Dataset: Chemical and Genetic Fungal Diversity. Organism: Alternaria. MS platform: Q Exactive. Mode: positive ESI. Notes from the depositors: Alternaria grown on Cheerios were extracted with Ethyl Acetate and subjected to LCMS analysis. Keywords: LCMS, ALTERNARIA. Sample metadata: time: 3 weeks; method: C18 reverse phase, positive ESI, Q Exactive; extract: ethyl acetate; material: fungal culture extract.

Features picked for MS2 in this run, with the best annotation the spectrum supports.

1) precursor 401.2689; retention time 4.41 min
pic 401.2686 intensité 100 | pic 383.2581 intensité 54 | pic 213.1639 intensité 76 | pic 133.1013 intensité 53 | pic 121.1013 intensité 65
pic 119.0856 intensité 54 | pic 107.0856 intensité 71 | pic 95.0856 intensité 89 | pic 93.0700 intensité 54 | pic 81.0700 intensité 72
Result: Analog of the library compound (COC(=O)C1(C)CCC2(C)CCC3(C)C(=C2C1)CC(=O)C1C2(C)CCC(O)C(C)(C)C2CCC13C); mass difference -84.0939, -C6H12. Likely C25H36O4, observed as [M+H]+. The formula is firmer than the structure.
Fragment ions: 81.0700 = C6H9+ | 93.0700 = C7H9+ | 95.0856 = C7H11+ | 107.0856 = C8H11+ | 119.0856 = C9H11+ | 121.1013 = C9H13+ | 133.1013 = C10H13+ | 213.1639 = C16H21+ | 401.2686 = precursor

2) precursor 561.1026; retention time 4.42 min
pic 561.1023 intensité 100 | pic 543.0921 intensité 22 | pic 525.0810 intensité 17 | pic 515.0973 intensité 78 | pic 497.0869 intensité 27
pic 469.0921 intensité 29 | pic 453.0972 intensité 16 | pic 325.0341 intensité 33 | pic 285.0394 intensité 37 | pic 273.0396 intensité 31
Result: C29H21O12+; most likely C29H20O12 as [M+H]+. No structure assigned.
Fragment ions: 273.0396 = C14H9O6+ | 285.0394 = C15H9O6+ | 325.0341 = C17H9O7+ | 453.0972 = C27H17O7+ | 469.0921 = C27H17O8+ loss of C2H4O4 | 497.0869 = C28H17O9+ loss of CH2O2 + H2O | 515.0973 = C28H19O10+ loss of CH2O2 | 525.0810 = C29H17O10+ loss of 2 H2O | 543.0921 = C29H19O11+ loss of H2O | 561.1023 = precursor
Candidates for C29H20O12 [M+H]+, with the chance of each: Alternarlactone B, COc1cc(O)c2c(c1)C1=CC(=O)C3(O)Oc4c(O)cc5oc(=O)c6c(O)cc(OC)cc6c5c4C3C1(C)OC2=O (0.11) | Verrulactone E, COc1cc(O)c2c(c1)C1=CC(=O)C3(O)c4c(OC)cc(O)c5c(=O)oc6cc(O)c(O)c(c6c45)C3C1(C)OC2=O (0.05) | none of these (0.84)

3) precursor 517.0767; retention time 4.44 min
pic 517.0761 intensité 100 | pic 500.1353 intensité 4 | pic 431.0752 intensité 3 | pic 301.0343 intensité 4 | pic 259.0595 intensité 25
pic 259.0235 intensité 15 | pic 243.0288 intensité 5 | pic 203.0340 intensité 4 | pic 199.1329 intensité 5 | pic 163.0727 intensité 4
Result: No annotation.

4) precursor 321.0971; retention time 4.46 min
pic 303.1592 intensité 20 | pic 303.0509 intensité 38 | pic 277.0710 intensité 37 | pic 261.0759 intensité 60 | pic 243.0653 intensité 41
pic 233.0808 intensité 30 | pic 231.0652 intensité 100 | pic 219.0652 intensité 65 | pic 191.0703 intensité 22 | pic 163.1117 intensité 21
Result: C16H17O7+; most likely C16H16O7 as [M+H]+. No structure assigned.
Fragment ions: 191.0703 = C11H11O3+ | 219.0652 = C12H11O4+ | 231.0652 = C13H11O4+ loss of C3H6O3 | 233.0808 = C13H13O4+ loss of C3H4O3 | 243.0653 = C14H11O4+ loss of C2H6O3 | 261.0759 = C14H13O5+ loss of C2H4O2 | 277.0710 = C14H13O6+ loss of C2H4O
Candidates for C16H16O7 [M+H]+, with the chance of each: Rhytidchromone A, COc1cc(O)c2c(=O)cc(C)oc2c1C1CC(OC)C(=O)O1 (0.16) | none of these (0.84)

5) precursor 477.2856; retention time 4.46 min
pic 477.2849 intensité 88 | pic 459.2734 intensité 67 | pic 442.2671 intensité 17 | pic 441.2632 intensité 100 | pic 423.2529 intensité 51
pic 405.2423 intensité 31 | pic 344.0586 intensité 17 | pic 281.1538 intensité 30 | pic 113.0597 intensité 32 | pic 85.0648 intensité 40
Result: The ion is C27H41O7+.
Fragment ions: 85.0648 = C5H9O+ | 113.0597 = C6H9O2+ | 405.2423 = C27H33O3+ loss of H8O4 | 423.2529 = C27H35O4+ loss of 3 H2O | 441.2632 = C27H37O5+ loss of 2 H2O | 459.2734 = C27H39O6+ loss of H2O | 477.2849 = precursor

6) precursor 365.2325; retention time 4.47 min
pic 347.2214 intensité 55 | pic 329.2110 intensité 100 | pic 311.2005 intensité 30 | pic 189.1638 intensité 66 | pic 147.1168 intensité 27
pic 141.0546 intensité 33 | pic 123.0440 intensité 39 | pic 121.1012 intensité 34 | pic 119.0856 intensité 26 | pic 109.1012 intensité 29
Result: The ion is C21H33O5+.
Fragment ions: 109.1012 = C8H13+ | 119.0856 = C9H11+ | 121.1012 = C9H13+ | 123.0440 = C7H7O2+ | 141.0546 = C7H9O3+ | 147.1168 = C11H15+ | 189.1638 = C14H21+ | 311.2005 = C21H27O2+ loss of 3 H2O | 329.2110 = C21H29O3+ loss of 2 H2O | 347.2214 = C21H31O4+ loss of H2O

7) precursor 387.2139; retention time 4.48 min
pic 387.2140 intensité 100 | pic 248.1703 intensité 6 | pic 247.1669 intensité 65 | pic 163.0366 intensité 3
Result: C21H32NaO5+; most likely C21H32O5 as [M+Na]+. No structure assigned.
Fragment ions: 247.1669 = C14H24NaO2+ | 387.2140 = precursor
Candidates for C21H32O5 [M+Na]+, with the chance of each: Talarolutin B, CC1CC(=O)C2=C(O1)OC1(C)CCC3C(C)(C)C(O)CC(O)C3(C)C1C2 (0.22) | Tricycloalternarene 6a, CC(CCC(O)C(C)(C)O)C1=CCC2(C)OC3=C(CC12)C(=O)CCC3O (0.11) | Tricycloalternarene E, CC(CO)CCCC(C)C1=CCC2(C)OC3=C(CC12O)C(=O)C(O)CC3 (0.11) | Tricycloalternarene 6b, CC(CCC(O)C(C)(C)O)C1=CCC2(C)OC3=C(CC12)C(=O)C(O)CC3 (0.08) | none of these (0.48)

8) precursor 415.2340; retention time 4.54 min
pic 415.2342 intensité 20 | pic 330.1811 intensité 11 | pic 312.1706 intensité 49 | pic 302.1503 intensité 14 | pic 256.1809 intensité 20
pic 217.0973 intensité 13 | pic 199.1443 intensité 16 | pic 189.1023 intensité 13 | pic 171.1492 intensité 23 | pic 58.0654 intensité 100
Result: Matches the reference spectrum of Tentoxin. Formula C22H30N4O4, ion [M+H]+, structure CC(C)CC1NC(=O)C(C)N(C)C(=O)CNC(=O)C(=Cc2ccccc2)N(C)C1=O. Stereochemistry is not determined. Compound class: Organic acids and derivatives > Carboxylic acids and derivatives.
Fragment ions: 58.0654 = C3H8N+ | 171.1492 = C9H19N2O+ | 189.1023 = C11H13N2O+ | 199.1443 = C10H19N2O2+ | 217.0973 = C12H13N2O2+ | 256.1809 = C16H22N3+ | 302.1503 = C16H20N3O3+ | 312.1706 = C18H22N3O2+ | 330.1811 = C18H24N3O3+ loss of C4H7NO | 415.2342 = precursor

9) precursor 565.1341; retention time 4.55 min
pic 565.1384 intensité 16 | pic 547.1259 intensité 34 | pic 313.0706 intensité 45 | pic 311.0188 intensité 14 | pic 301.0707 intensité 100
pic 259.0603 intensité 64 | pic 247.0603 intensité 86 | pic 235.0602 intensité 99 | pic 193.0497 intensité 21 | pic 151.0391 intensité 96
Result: C29H25O12+; most likely C29H24O12 as [M+H]+. No structure assigned.
Fragment ions: 151.0391 = C8H7O3+ | 193.0497 = C10H9O4+ | 235.0602 = C12H11O5+ | 247.0603 = C13H11O5+ | 259.0603 = C14H11O5+ | 301.0707 = C16H13O6+ | 313.0706 = C17H13O6+ | 565.1384 = precursor

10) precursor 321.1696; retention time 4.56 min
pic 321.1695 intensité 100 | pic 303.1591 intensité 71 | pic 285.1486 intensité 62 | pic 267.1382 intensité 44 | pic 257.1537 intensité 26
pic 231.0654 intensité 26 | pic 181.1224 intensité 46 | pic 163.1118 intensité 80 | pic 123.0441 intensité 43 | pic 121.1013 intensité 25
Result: C18H25O5+; most likely C18H24O5 as [M+H]+. No structure assigned.
Fragment ions: 121.1013 = C9H13+ | 123.0441 = C7H7O2+ | 163.1118 = C11H15O+ | 181.1224 = C11H17O2+ | 257.1537 = C17H21O2+ loss of CH2O2 + H2O | 267.1382 = C18H19O2+ loss of 3 H2O | 285.1486 = C18H21O3+ loss of 2 H2O | 303.1591 = C18H23O4+ loss of H2O | 321.1695 = precursor
Candidates for C18H24O5 [M+H]+, with the chance of each: CC12CCC3C(CCC4(O)C(O)C(=O)C=CC34O)C1CCC2=O (0.04) | Tricycloalternarene L, CC(CCC(=O)O)C1=CCC2(C)OC3=C(CC12)C(=O)CCC3O (0.03) | Tricycloalternarene a, CC(CCC(=O)O)C1=CCC2(C)OC3=C(CC12)C(=O)C(O)CC3 (0.03) | none of these (0.90)

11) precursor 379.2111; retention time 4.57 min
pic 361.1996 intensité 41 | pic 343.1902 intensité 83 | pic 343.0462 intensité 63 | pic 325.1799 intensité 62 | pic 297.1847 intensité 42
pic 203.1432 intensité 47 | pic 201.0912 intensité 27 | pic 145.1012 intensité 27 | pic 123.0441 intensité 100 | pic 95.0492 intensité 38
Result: C21H31O6+; most likely C21H30O6 as [M+H]+. No structure assigned.
Fragment ions: 95.0492 = C6H7O+ | 123.0441 = C7H7O2+ | 145.1012 = C11H13+ | 201.0912 = C13H13O2+ | 203.1432 = C14H19O+ | 297.1847 = C20H25O2+ loss of CH6O4 | 325.1799 = C21H25O3+ loss of 3 H2O | 343.1902 = C21H27O4+ loss of 2 H2O

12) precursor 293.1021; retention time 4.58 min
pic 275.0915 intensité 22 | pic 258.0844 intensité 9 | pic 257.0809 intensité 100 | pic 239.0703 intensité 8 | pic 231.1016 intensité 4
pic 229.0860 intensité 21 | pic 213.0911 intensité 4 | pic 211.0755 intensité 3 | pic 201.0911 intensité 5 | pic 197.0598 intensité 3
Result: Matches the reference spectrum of Altenuene. Formula C15H16O6, ion [M+H]+, structure COc1cc(O)c2c(c1)C1=CC(O)C(O)CC1(C)OC2=O. Compound class: Organoheterocyclic compounds / Benzopyrans.
Fragment ions: 197.0598 = C13H9O2+ loss of C2H8O4 | 201.0911 = C13H13O2+ loss of C2H4O4 | 211.0755 = C14H11O2+ loss of CH6O4 | 213.0911 = C14H13O2+ loss of CH4O4 | 229.0860 = C14H13O3+ loss of CH2O2 + H2O | 231.1016 = C14H15O3+ loss of CH2O3 | 239.0703 = C15H11O3+ loss of 3 H2O | 257.0809 = C15H13O4+ loss of 2 H2O | 275.0915 = C15H15O5+ loss of H2O

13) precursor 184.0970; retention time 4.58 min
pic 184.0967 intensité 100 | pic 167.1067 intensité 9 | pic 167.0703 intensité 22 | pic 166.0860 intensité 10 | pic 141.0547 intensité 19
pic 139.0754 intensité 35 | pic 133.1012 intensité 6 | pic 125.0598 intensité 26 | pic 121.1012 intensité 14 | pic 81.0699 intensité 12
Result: C9H14NO3+; most likely C9H13NO3 as [M+H]+. No structure assigned.
Fragment ions: 81.0699 = C6H9+ | 125.0598 = C7H9O2+ loss of C2H5NO | 139.0754 = C8H11O2+ loss of CH3NO | 141.0547 = C7H9O3+ loss of C2H5N | 166.0860 = C9H12NO2+ loss of H2O | 167.0703 = C9H11O3+ loss of NH3 | 184.0967 = precursor
Candidates for C9H13NO3 [M+H]+, with the chance of each: 3-Aipta, CC(=O)C1=C(O)C(C(C)C)NC1=O (0.20) | none of these (0.80)

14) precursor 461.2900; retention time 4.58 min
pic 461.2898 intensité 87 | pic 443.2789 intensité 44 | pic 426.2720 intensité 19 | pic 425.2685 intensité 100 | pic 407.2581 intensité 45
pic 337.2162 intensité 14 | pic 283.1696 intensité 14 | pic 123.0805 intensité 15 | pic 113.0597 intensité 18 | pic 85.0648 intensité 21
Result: The ion is C27H41O6+. Class: Steroids and steroid derivatives.
Fragment ions: 85.0648 = C5H9O+ | 113.0597 = C6H9O2+ | 123.0805 = C8H11O+ | 283.1696 = C19H23O2+ | 407.2581 = C27H35O3+ loss of 3 H2O | 425.2685 = C27H37O4+ loss of 2 H2O | 443.2789 = C27H39O5+ loss of H2O | 461.2898 = precursor

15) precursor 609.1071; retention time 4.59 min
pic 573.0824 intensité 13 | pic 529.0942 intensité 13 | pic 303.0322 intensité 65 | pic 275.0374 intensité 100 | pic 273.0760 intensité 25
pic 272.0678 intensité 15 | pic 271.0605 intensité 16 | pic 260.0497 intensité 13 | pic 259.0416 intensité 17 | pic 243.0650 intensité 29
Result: Unknown.

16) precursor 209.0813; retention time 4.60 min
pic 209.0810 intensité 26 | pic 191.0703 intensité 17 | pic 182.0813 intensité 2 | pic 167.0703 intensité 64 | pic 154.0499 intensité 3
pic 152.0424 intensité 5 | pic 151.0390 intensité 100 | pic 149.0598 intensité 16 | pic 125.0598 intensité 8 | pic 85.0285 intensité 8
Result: C11H13O4+; most likely C11H12O4 as [M+H]+. No structure assigned.
Fragment ions: 85.0285 = C4H5O2+ | 125.0598 = C7H9O2+ loss of C4H4O2 | 149.0598 = C9H9O2+ loss of C2H4O2 | 151.0390 = C8H7O3+ loss of C3H6O | 167.0703 = C9H11O3+ loss of C2H2O | 191.0703 = C11H11O3+ loss of H2O | 209.0810 = precursor
Candidates for C11H12O4 [M+H]+, with the chance of each: Cc1cc(O)cc2c1C(=O)CC(C)(O)O2 (in silico) (0.08) | 1-(2,4-dihydroxy-6-methylphenyl)butane-1,3-dione, CC(=O)CC(=O)c1c(C)cc(O)cc1O (0.07) | 2,5-dihydroxy-2,8-dimethyl-3H-chromen-4-one, Cc1ccc(O)c2c1OC(C)(O)CC2=O (0.03) | 2,5-dihydroxy-2,6-dimethyl-3H-chromen-4-one, Cc1ccc2c(c1O)C(=O)CC(C)(O)O2 (0.03) | none of these (0.79)

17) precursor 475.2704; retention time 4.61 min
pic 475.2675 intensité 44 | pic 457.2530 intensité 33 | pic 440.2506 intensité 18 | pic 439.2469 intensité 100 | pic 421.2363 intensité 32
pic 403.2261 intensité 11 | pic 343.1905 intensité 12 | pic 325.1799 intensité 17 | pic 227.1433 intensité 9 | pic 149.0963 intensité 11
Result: The ion is C27H39O7+.
Fragment ions: 149.0963 = C10H13O+ | 227.1433 = C16H19O+ | 325.1799 = C21H25O3+ | 343.1905 = C21H27O4+ | 403.2261 = C27H31O3+ loss of H8O4 | 421.2363 = C27H33O4+ loss of 3 H2O | 439.2469 = C27H35O5+ loss of 2 H2O | 475.2675 = precursor

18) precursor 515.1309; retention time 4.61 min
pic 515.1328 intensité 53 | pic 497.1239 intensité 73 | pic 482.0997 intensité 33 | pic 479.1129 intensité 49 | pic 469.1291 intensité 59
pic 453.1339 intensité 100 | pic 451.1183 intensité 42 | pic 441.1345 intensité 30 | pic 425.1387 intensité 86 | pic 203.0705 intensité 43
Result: No confident match or formula.

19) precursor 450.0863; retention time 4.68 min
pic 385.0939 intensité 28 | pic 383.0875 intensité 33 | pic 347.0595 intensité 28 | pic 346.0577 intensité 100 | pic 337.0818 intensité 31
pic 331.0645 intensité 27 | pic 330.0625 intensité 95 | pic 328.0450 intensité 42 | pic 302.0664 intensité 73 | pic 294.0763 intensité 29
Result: Unassigned.

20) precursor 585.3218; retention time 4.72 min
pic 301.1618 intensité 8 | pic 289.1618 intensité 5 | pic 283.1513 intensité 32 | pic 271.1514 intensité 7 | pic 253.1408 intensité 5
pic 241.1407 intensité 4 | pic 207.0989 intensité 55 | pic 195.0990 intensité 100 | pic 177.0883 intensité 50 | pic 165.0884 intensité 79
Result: Unknown.

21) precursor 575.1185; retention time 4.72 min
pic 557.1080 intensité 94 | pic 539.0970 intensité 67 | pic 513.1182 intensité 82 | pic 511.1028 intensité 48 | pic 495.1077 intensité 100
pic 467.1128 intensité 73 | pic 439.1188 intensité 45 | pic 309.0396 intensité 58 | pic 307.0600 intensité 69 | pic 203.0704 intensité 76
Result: C30H23O12+; most likely C30H22O12 as [M+H]+. No structure assigned.
Fragment ions: 203.0704 = C12H11O3+ | 307.0600 = C18H11O5+ | 309.0396 = C17H9O6+ | 439.1188 = C27H19O6+ | 467.1128 = C28H19O7+ | 495.1077 = C29H19O8+ loss of CH4O4 | 511.1028 = C29H19O9+ loss of CH2O2 + H2O | 513.1182 = C29H21O9+ loss of CH2O3 | 539.0970 = C30H19O10+ loss of 2 H2O | 557.1080 = C30H21O11+ loss of H2O

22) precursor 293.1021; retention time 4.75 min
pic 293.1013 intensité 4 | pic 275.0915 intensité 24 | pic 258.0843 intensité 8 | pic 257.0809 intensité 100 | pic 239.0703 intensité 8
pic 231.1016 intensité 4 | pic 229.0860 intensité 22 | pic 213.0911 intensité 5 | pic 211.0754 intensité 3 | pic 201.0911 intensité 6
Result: [M+H]+, C15H16O6, C1(O)CC2(C)OC(=O)c3c(O)cc(OC)cc3C2=CC1O, Altenuene [level 2]. Belongs to Benzopyrans.
Fragment ions: 201.0911 = C13H13O2+ loss of C2H4O4 | 211.0754 = C14H11O2+ loss of CH6O4 | 213.0911 = C14H13O2+ loss of CH4O4 | 229.0860 = C14H13O3+ loss of CH2O2 + H2O | 231.1016 = C14H15O3+ loss of CH2O3 | 239.0703 = C15H11O3+ loss of 3 H2O | 257.0809 = C15H13O4+ loss of 2 H2O | 275.0915 = C15H15O5+ loss of H2O | 293.1013 = precursor

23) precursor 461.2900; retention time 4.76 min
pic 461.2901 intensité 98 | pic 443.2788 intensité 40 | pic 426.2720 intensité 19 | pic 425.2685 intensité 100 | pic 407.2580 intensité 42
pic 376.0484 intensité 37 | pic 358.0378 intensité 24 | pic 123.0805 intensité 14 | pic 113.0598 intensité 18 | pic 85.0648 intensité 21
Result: The ion is C27H41O6+.
Fragment ions: 85.0648 = C5H9O+ | 113.0598 = C6H9O2+ | 123.0805 = C8H11O+ | 407.2580 = C27H35O3+ loss of 3 H2O | 425.2685 = C27H37O4+ loss of 2 H2O | 443.2788 = C27H39O5+ loss of H2O | 461.2901 = precursor

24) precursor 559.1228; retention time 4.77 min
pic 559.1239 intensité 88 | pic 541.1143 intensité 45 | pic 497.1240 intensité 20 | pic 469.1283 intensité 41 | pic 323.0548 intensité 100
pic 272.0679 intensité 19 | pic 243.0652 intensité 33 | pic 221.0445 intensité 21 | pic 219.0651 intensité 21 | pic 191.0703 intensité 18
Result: The ion is C30H23O11+.
Fragment ions: 191.0703 = C11H11O3+ | 219.0651 = C12H11O4+ | 221.0445 = C11H9O5+ | 243.0652 = C14H11O4+ | 272.0679 = C15H12O5+• | 323.0548 = C18H11O6+ | 469.1283 = C28H21O7+ loss of C2H2O4 | 497.1240 = C29H21O8+ loss of CH2O3 | 541.1143 = C30H21O10+ loss of H2O | 559.1239 = precursor

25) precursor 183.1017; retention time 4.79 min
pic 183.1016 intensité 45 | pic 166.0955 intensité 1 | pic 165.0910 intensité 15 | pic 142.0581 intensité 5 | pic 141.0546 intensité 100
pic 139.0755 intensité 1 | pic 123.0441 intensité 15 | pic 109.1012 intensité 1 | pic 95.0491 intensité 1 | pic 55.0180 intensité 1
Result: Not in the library, but it fragments like 2-Methyl-5-(prop-1-en-2-yl)cyclohex-3-enone (C=C(C)C1C=CC(C)C(=O)C1) offset by +31.9898 = +O2. That gives C10H14O3 ([M+H]+). Reads as two more oxygens. Treat the relationship as a lead only.
Fragment ions: 95.0491 = C6H7O+ loss of C4H8O2 | 109.1012 = C8H13+ loss of C2H2O3 | 123.0441 = C7H7O2+ loss of C3H8O | 139.0755 = C8H11O2+ loss of C2H4O | 141.0546 = C7H9O3+ loss of C3H6 | 165.0910 = C10H13O2+ loss of H2O | 183.1016 = precursor

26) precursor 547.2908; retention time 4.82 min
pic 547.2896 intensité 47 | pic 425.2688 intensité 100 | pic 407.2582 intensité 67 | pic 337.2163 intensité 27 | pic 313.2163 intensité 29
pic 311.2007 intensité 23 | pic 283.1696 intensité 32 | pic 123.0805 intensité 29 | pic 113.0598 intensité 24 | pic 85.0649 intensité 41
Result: Ion formula probably C30H43O9+.
Fragment ions: 85.0649 = C5H9O+ | 113.0598 = C6H9O2+ | 123.0805 = C8H11O+ | 283.1696 = C19H23O2+ | 311.2007 = C21H27O2+ | 313.2163 = C21H29O2+ | 337.2163 = C23H29O2+ | 407.2582 = C27H35O3+ | 425.2688 = C27H37O4+ | 547.2896 = precursor

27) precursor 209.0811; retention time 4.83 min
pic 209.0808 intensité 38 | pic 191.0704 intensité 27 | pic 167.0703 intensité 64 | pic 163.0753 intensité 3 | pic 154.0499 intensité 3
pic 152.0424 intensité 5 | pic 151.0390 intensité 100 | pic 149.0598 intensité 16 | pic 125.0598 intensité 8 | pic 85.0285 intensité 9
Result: The ion is C11H13O4+.
Fragment ions: 85.0285 = C4H5O2+ | 125.0598 = C7H9O2+ loss of C4H4O2 | 149.0598 = C9H9O2+ loss of C2H4O2 | 151.0390 = C8H7O3+ loss of C3H6O | 167.0703 = C9H11O3+ loss of C2H2O | 191.0704 = C11H11O3+ loss of H2O | 209.0808 = precursor

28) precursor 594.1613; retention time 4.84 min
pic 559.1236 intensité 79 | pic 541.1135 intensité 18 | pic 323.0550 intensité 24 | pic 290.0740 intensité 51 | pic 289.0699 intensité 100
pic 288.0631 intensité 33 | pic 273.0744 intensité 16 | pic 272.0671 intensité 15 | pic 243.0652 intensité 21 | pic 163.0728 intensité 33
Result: The ion is C30H28NO12+.
Fragment ions: 243.0652 = C14H11O4+ | 272.0671 = C15H12O5+• | 288.0631 = C15H12O6+• | 289.0699 = C15H13O6+ | 323.0550 = C18H11O6+ | 541.1135 = C30H21O10+ loss of 2 H2O + NH3 | 559.1236 = C30H23O11+ loss of H2O + NH3

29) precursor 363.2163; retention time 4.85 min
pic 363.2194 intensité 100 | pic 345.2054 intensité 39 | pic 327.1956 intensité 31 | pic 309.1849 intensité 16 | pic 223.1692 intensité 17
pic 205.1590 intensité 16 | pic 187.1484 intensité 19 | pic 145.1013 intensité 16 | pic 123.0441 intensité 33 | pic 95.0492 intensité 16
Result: Unassigned.

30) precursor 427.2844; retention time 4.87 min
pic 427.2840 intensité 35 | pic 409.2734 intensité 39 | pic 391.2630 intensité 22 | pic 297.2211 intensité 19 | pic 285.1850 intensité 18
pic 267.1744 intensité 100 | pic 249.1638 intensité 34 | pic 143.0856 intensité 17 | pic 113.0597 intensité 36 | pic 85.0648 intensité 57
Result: The ion is C27H39O4+. Class: Steroids and steroid derivatives.
Fragment ions: 85.0648 = C5H9O+ | 113.0597 = C6H9O2+ | 143.0856 = C11H11+ | 249.1638 = C19H21+ | 267.1744 = C19H23O+ | 285.1850 = C19H25O2+ | 297.2211 = C21H29O+ | 391.2630 = C27H35O2+ loss of 2 H2O | 409.2734 = C27H37O3+ loss of H2O | 427.2840 = precursor

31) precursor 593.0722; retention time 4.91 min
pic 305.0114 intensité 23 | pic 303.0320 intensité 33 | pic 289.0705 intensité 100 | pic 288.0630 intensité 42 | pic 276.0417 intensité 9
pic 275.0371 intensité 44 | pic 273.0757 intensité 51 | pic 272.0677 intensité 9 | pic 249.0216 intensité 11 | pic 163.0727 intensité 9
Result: No confident match or formula.

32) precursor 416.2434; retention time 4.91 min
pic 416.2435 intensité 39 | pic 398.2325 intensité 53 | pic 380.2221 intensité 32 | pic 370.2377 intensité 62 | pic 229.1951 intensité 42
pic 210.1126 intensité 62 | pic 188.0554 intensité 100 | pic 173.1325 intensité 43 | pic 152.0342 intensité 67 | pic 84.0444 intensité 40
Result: C24H34NO5+; most likely C24H33NO5 as [M+H]+. No structure assigned.
Fragment ions: 84.0444 = C4H6NO+ | 152.0342 = C7H6NO3+ | 173.1325 = C13H17+ | 188.0554 = C7H10NO5+ | 210.1126 = C11H16NO3+ | 229.1951 = C17H25+ | 370.2377 = C23H32NO3+ loss of CH2O2 | 380.2221 = C24H30NO3+ loss of 2 H2O | 398.2325 = C24H32NO4+ loss of H2O | 416.2435 = precursor

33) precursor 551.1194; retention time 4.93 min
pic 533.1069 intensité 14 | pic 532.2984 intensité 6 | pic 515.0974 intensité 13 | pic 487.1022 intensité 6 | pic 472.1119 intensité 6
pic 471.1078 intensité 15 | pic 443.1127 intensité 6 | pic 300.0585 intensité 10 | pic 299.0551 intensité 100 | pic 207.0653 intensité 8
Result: C28H23O12+; most likely C28H22O12 as [M+H]+. No structure assigned.
Fragment ions: 207.0653 = C11H11O4+ | 299.0551 = C16H11O6+ | 443.1127 = C26H19O7+ | 471.1078 = C27H19O8+ loss of CH4O4 | 487.1022 = C27H19O9+ loss of CH2O2 + H2O | 515.0974 = C28H19O10+ loss of 2 H2O | 533.1069 = C28H21O11+ loss of H2O

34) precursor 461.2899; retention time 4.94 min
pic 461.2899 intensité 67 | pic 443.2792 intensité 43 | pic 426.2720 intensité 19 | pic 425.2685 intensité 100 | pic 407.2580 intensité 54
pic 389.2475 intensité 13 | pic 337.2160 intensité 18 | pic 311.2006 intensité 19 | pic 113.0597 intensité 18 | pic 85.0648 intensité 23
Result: The ion is C27H41O6+. Class: Steroids and steroid derivatives.
Fragment ions: 85.0648 = C5H9O+ | 113.0597 = C6H9O2+ | 311.2006 = C21H27O2+ | 389.2475 = C27H33O2+ loss of H8O4 | 407.2580 = C27H35O3+ loss of 3 H2O | 425.2685 = C27H37O4+ loss of 2 H2O | 443.2792 = C27H39O5+ loss of H2O | 461.2899 = precursor

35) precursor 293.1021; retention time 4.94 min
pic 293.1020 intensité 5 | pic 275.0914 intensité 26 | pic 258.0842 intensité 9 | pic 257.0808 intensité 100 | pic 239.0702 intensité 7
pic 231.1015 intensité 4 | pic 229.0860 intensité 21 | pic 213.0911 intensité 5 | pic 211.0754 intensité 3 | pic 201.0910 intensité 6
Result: Neutral formula C15H16O6 ([M+H]+); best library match Altenuene, SMILES COc1cc(O)c2c(c1)C1=CC(O)C(O)CC1(C)OC2=O. (Organoheterocyclic compounds / Benzopyrans).
Fragment ions: 201.0910 = C13H13O2+ loss of C2H4O4 | 211.0754 = C14H11O2+ loss of CH6O4 | 213.0911 = C14H13O2+ loss of CH4O4 | 229.0860 = C14H13O3+ loss of CH2O2 + H2O | 231.1015 = C14H15O3+ loss of CH2O3 | 239.0702 = C15H11O3+ loss of 3 H2O | 257.0808 = C15H13O4+ loss of 2 H2O | 275.0914 = C15H15O5+ loss of H2O | 293.1020 = precursor

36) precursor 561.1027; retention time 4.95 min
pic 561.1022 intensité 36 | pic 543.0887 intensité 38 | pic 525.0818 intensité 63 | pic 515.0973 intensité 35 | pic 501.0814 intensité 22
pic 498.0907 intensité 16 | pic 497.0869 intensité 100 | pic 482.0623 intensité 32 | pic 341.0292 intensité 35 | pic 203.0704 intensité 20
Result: C29H21O12+; most likely C29H20O12 as [M+H]+. No structure assigned.
Fragment ions: 203.0704 = C12H11O3+ | 341.0292 = C17H9O8+ | 482.0623 = C27H14O9+• | 497.0869 = C28H17O9+ loss of CH2O2 + H2O | 501.0814 = C27H17O10+ loss of C2H4O2 | 515.0973 = C28H19O10+ loss of CH2O2 | 525.0818 = C29H17O10+ loss of 2 H2O | 561.1022 = precursor

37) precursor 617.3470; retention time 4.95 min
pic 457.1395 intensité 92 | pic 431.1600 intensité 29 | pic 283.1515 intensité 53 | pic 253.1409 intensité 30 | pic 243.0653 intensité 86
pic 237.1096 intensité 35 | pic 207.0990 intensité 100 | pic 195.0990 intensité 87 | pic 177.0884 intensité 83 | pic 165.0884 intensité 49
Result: Unassigned.

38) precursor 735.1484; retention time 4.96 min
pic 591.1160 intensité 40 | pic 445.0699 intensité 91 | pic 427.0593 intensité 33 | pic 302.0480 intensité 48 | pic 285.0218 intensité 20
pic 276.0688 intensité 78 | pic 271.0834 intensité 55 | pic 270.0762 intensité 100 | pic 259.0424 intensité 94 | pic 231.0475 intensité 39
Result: Unknown.
